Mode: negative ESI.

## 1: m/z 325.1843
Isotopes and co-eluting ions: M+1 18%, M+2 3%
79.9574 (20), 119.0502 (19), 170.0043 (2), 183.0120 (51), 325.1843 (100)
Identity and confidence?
Ion C18H29O3S-, likely [M-H]- of C18H30O3S; structure open. Likely class: Benzene and substituted derivatives. Confidence 0.98. Retention 1.2 min. Energy setting: 57.
Structure candidates for C18H30O3S [M-H]-, most likely first: 14% 4-dodecan-3-ylbenzenesulfonic acid, CCCCCCCCCC(CC)c1ccc(S(=O)(=O)O)cc1; 5% 2-dodecan-3-ylbenzenesulfonic acid, CCCCCCCCCC(CC)c1ccccc1S(=O)(=O)O; 5% 4-dodecan-2-ylbenzenesulfonic acid, CCCCCCCCCCC(C)c1ccc(S(=O)(=O)O)cc1; 76% other
Peaks: 325.1843: C18H29O3S- (precursor); 183.0120: C8H7O3S-; 119.0502: C8H7O-

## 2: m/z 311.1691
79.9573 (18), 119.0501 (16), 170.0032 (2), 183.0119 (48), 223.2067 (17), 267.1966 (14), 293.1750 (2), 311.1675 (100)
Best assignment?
Ion C17H27O3S-, likely [M-H]- of C17H28O3S; structure open. Likely class: Benzene and substituted derivatives. Confidence 0.97. Retention 1.2 min. Energy setting: 57.
Structure candidates for C17H28O3S [M-H]-, most likely first: 8% 4-undecan-3-ylbenzenesulfonic acid, CCCCCCCCC(CC)c1ccc(S(=O)(=O)O)cc1; 8% 4-undecan-2-ylbenzenesulfonic acid, CCCCCCCCCC(C)c1ccc(S(=O)(=O)O)cc1; 84% other
Peaks: 311.1675: C17H27O3S- (precursor); 267.1966: C16H27O3- (CS lost); 223.2067: C15H27O- (C2O2S lost); 183.0119: C8H7O3S-; 119.0501: C8H7O-

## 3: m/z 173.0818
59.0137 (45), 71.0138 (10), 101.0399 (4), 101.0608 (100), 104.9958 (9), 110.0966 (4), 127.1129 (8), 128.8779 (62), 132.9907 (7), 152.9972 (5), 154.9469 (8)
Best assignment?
Composition C8H13O4-; not identified further. Confidence 0.99. Retention 1.2 min. Energy setting: 57.
Peaks: 101.0608: C5H9O2- (C3H4O2 lost); 101.0399: C8H5- (H8O4 lost); 71.0138: C3H3O2-; 59.0137: C2H3O2-

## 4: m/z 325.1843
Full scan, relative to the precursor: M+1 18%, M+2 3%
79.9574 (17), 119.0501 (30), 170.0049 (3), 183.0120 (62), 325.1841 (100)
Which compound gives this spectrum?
Ion C18H29O3S-, likely [M-H]- of C18H30O3S; structure open. Likely class: Benzene and substituted derivatives. Confidence 0.98. Retention 1.2 min. Energy setting: 57.
Structure candidates for C18H30O3S [M-H]-, most likely first: 14% 4-dodecan-3-ylbenzenesulfonic acid, CCCCCCCCCC(CC)c1ccc(S(=O)(=O)O)cc1; 5% 2-dodecan-3-ylbenzenesulfonic acid, CCCCCCCCCC(CC)c1ccccc1S(=O)(=O)O; 5% 4-dodecan-2-ylbenzenesulfonic acid, CCCCCCCCCCC(C)c1ccc(S(=O)(=O)O)cc1; 76% other
Peaks: 325.1841: C18H29O3S- (precursor); 183.0120: C8H7O3S-; 119.0501: C8H7O-

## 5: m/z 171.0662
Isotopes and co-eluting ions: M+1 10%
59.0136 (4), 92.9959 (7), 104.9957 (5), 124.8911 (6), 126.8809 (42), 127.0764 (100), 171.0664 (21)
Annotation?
Ion C8H11O4-, likely [M-H]- of C8H12O4; structure open. Confidence 0.98. Retention 1.2 min. Energy setting: 57.
Structure candidates for C8H12O4 [M-H]-, most likely first: 30% 1,4-Cyclohexanedicarboxylic acid, O=C(O)C1CCC(C(=O)O)CC1; 6% 1,3-Cyclohexanedicarboxylic acid, O=C(O)C1CCCC(C(=O)O)C1; 5% cyclohexane-1,1-dicarboxylic acid, O=C(O)C1(C(=O)O)CCCCC1; 4% 1,2-Cyclohexanedicarboxylic acid, O=C(O)C1CCCCC1C(=O)O; 55% other
Peaks: 171.0664: C8H11O4- (precursor); 127.0764: C7H11O2- (CO2 lost); 59.0136: C2H3O2-

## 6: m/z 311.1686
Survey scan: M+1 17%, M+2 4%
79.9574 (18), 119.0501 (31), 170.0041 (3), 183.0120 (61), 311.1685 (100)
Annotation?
[M-H]- of C11-LAS (C17H28O3S); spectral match. CCCCCCC(CCCC)c1ccc(S(=O)(=O)O)cc1 Chain isomers are possible. Class: Benzenoids / Benzene and substituted derivatives. Retention 1.3 min. Energy setting: 57.
Peaks: 311.1685: C17H27O3S- (precursor); 183.0120: C8H7O3S-; 119.0501: C8H7O-

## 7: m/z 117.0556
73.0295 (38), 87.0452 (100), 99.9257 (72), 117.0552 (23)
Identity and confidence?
Ion C5H9O3-, likely [M-H]- of C5H10O3; structure open. Likely class: Organooxygen compounds. Confidence 0.98. Retention 1.4 min. Energy setting: 57.
Structure candidates for C5H10O3 [M-H]-, most likely first: 5% 3-hydroxy-2,2-dimethylpropanoic acid, CC(C)(CO)C(=O)O; 5% 2-(hydroxymethyl)butanoic acid, CCC(CO)C(=O)O; 3% 3,4-dihydroxy-3-methylbutan-2-one, CC(=O)C(C)(O)CO (in silico); 87% other
Peaks: 117.0552: C5H9O3- (precursor); 87.0452: C4H7O2- (CH2O lost); 73.0295: C3H5O2- (C2H4O lost)

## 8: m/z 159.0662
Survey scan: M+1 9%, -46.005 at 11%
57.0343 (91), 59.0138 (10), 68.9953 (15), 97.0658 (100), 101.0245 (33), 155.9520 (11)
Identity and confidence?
Composition C7H11O4-; not identified further. Confidence 1.00. Retention 1.5 min. Energy setting: 57.
Peaks: 101.0245: C4H5O3- (C3H6O lost); 97.0658: C6H9O- (CH2O3 lost); 59.0138: C2H3O2-; 57.0343: C3H5O-

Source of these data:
Mass spectrometer: Thermo Q Exactive HF hybrid Orbitrap
Run type: blank
Study: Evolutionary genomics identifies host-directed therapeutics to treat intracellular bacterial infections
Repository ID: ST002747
